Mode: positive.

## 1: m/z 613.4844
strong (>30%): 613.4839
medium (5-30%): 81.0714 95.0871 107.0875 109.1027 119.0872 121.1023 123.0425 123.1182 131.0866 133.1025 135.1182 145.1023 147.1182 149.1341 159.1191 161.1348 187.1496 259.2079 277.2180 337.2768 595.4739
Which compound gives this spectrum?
The ion is C39H65O5+. Estimated probability 0.99. It comes off at 624 s.
Peak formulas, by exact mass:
81.0714 C6H9+
95.0871 C7H11+
109.1027 C8H13+
119.0872 C9H11+
121.1023 C9H13+
123.1182 C9H15+
131.0866 C10H11+
133.1025 C10H13+
135.1182 C10H15+
145.1023 C11H13+
147.1182 C11H15+
149.1341 C11H17+
159.1191 C12H15+
161.1348 C12H17+
187.1496 C14H19+
259.2079 C18H27O+
277.2180 C18H29O2+
337.2768 C21H37O3+
595.4739 C39H63O4+ (loss of H2O)
613.4839 C39H65O5+ precursor

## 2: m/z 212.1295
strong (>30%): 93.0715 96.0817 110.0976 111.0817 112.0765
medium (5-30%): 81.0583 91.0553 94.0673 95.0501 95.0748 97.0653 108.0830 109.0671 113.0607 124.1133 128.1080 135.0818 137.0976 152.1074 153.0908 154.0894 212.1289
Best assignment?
The ion is C11H18NO3+. Estimated probability 0.99. It comes off at 788 s.
Peak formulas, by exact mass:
91.0553 C7H7+
93.0715 C7H9+
95.0501 C6H7O+
96.0817 C6H10N+
97.0653 C6H9O+
110.0976 C7H12N+
111.0817 C7H11O+
112.0765 C6H10NO+
113.0607 C6H9O2+ (loss of C5H9NO)
124.1133 C8H14N+ (loss of C3H4O3)
128.1080 C7H14NO+ (loss of C4H4O2)
135.0818 C9H11O+ (loss of C2H7NO2)
137.0976 C9H13O+ (loss of C2H5NO2)
152.1074 C9H14NO+ (loss of C2H4O2)
212.1289 C11H18NO3+ precursor

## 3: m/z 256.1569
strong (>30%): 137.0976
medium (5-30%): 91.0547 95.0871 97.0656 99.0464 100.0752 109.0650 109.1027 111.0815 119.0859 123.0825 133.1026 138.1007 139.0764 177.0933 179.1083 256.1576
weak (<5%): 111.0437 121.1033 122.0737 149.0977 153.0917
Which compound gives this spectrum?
The ion is C13H22NO4+. Estimated probability 0.97. It comes off at 668 s.
Peak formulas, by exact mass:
91.0547 C7H7+
95.0871 C7H11+
97.0656 C6H9O+
109.0650 C7H9O+
109.1027 C8H13+
111.0815 C7H11O+
119.0859 C9H11+
133.1026 C10H13+
137.0976 C9H13O+
139.0764 C8H11O2+
149.0977 C10H13O+
177.0933 C11H13O2+ (loss of C2H9NO2)
179.1083 C11H15O2+ (loss of C2H7NO2)
256.1576 C13H22NO4+ precursor

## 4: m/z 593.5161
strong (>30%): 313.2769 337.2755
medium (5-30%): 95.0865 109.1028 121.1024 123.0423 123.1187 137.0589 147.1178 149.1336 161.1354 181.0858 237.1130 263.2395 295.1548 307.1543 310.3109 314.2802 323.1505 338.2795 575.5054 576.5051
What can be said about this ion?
Likely formula C37H68O5 ([M+H]+, ion C37H69O5+). Estimated probability 0.96. It comes off at 628 s.
Peak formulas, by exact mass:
95.0865 C7H11+
109.1028 C8H13+
121.1024 C9H13+
123.1187 C9H15+
147.1178 C11H15+
149.1336 C11H17+
237.1130 C13H17O4+
263.2395 C18H31O+
313.2769 C19H37O3+
337.2755 C21H37O3+
575.5054 C37H67O4+ (loss of H2O)

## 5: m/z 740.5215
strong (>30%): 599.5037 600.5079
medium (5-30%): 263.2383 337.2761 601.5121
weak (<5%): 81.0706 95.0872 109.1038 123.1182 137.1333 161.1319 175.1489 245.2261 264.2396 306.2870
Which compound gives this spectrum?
Fragments are those of a phosphatidylethanolamine. Mass fits PE 36:4, C41H74NO8P, as [M+H]+. It comes off at 792 s.
Peak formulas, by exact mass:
263.2383 C18H31O+
337.2761 C21H37O3+

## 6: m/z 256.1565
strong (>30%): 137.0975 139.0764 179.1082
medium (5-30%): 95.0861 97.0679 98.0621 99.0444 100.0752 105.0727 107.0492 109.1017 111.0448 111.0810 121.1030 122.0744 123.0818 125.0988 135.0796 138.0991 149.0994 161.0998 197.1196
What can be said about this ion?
The ion is C13H22NO4+. Estimated probability 0.97. It comes off at 716 s.
Peak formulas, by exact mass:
95.0861 C7H11+
99.0444 C5H7O2+
107.0492 C7H7O+
109.1017 C8H13+
111.0448 C6H7O2+
111.0810 C7H11O+
121.1030 C9H13+
122.0744 C8H10O+•
137.0975 C9H13O+
139.0764 C8H11O2+
179.1082 C11H15O2+ (loss of C2H7NO2)
197.1196 C11H17O3+ (loss of C2H5NO)

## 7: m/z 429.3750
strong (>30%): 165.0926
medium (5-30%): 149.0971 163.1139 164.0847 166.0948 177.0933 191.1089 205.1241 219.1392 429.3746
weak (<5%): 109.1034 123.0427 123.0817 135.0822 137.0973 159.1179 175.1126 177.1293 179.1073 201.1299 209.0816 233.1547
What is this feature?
Likely formula C29H48O2 ([M+H]+, ion C29H49O2+). Class: Prenol lipids. Estimated probability 0.73. It comes off at 657 s.
Peak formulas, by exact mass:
137.0973 C9H13O+
149.0971 C10H13O+
163.1139 C11H15O+
164.0847 C10H12O2+•
165.0926 C10H13O2+
175.1126 C12H15O+
177.0933 C11H13O2+
191.1089 C12H15O2+
205.1241 C13H17O2+
219.1392 C14H19O2+
429.3746 C29H49O2+ precursor
Chance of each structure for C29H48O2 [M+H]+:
C=C(C)CCCC(C)CCCC(C)CCCC1(C)CCc2c(C)c(O)c(C)c(C)c2O1 (30%)
C=C(C)C(CCC(C)CCCC(C)C)CCC1(C)CCc2c(C)c(O)c(C)c(C)c2O1 (3%)
other (67%)

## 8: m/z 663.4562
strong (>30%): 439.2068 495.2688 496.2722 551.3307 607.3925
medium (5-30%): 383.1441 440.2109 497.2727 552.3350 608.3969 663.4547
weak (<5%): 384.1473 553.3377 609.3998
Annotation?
Neutral formula C42H63O4P ([M+H]+); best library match Tris(2,4-di-tert-butylphenyl)phosphate, SMILES CC(C)(C)c1ccc(OP(=O)(Oc2ccc(C(C)(C)C)cc2C(C)(C)C)Oc2ccc(C(C)(C)C)cc2C(C)(C)C)c(C(C)(C)C)c1. It comes off at 691 s.
Peak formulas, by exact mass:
383.1441 C22H24O4P+
439.2068 C26H32O4P+
495.2688 C30H40O4P+
551.3307 C34H48O4P+
607.3925 C38H56O4P+ (loss of C4H8)
663.4547 C42H64O4P+ precursor

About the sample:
Source given for the study: food metagenome
Acquired on: maXis
Run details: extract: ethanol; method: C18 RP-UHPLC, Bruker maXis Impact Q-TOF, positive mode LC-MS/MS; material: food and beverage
Dataset: Global Foodomics dataset 3500
